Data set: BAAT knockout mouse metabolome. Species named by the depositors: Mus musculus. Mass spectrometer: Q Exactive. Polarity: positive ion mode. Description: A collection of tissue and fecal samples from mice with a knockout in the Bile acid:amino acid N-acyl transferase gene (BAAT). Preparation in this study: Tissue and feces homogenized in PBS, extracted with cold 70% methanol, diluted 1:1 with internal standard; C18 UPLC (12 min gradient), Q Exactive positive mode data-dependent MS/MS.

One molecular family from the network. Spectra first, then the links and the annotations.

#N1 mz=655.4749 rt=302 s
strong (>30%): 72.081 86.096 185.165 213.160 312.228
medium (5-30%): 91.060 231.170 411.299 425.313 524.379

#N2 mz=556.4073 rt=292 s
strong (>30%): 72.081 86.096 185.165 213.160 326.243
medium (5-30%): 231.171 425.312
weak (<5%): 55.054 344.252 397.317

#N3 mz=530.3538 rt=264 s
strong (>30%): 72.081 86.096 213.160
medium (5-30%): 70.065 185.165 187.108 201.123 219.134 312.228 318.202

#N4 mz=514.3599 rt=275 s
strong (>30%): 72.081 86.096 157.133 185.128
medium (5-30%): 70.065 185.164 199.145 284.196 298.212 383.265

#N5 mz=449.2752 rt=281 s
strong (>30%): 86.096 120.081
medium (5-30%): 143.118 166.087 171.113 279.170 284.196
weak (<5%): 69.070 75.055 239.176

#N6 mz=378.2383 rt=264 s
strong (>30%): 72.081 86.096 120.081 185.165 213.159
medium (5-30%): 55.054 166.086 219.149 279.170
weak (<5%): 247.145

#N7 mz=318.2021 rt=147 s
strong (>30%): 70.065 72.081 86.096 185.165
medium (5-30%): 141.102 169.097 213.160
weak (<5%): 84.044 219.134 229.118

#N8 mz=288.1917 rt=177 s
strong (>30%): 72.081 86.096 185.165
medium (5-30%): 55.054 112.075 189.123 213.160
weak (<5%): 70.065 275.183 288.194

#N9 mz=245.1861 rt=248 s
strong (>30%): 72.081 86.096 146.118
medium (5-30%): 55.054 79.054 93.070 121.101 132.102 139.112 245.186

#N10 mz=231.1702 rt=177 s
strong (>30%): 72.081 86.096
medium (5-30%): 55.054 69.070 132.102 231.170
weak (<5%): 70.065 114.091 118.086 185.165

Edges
N9 = N10 +CH2 (14.016)
N8 = N10 +C2H3NO (57.021)
N6 = N8 +C7H6 (90.047)
N7 = N8 +CH2O (30.010)
N2 = N6 +C8H22N2O2 (178.169)
N5 = N6 +C3H5NO (71.037)
N3 = N7 +C11H20N2O2 (212.152)
N1 = N2 +C5H9NO (99.068)
N2 = N4 +C3H6 (42.047)

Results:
N10: Main product ions: 86.096 C5H12N+, 72.081 C4H10N+. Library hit: ValylIsoleucine; C11H22N2O3; [M+H]+; CCC(C)C(NC(=O)C(N)C(C)C)C(=O)O. Isomers are not excluded. Belongs to Carboxylic acids and derivatives.
N9: Likely formula C12H24N2O3 ([M+H]+, ion C12H25N2O3+). Class: Carboxylic acids and derivatives.
N8: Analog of ValylIsoleucine (CCC(C)C(NC(=O)C(N)C(C)C)C(=O)O); mass difference +57.0215, +C2H3NO. 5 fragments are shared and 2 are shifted. Formula C13H25N3O4, [M+H]+. The link is tentative.
N6: Likely formula C20H31N3O4 ([M+H]+, ion C20H32N3O4+). Class: Polypeptides.
N7: Likely formula C14H27N3O5 ([M+H]+, ion C14H28N3O5+). Class: Polypeptides.
N2: Likely formula C28H53N5O6 ([M+H]+, ion C28H54N5O6+).
N5: Likely formula C23H36N4O5 ([M+H]+, ion C23H37N4O5+). Class: Polypeptides.
N3: Likely formula C25H47N5O7 ([M+H]+, ion C25H48N5O7+). Class: Carboxylic acids and derivatives.
N1: Likely formula C33H62N6O7 ([M+H]+, ion C33H63N6O7+). Class: Carboxylic acids and derivatives.
N4: Likely formula C25H47N5O6 ([M+H]+, ion C25H48N5O6+).
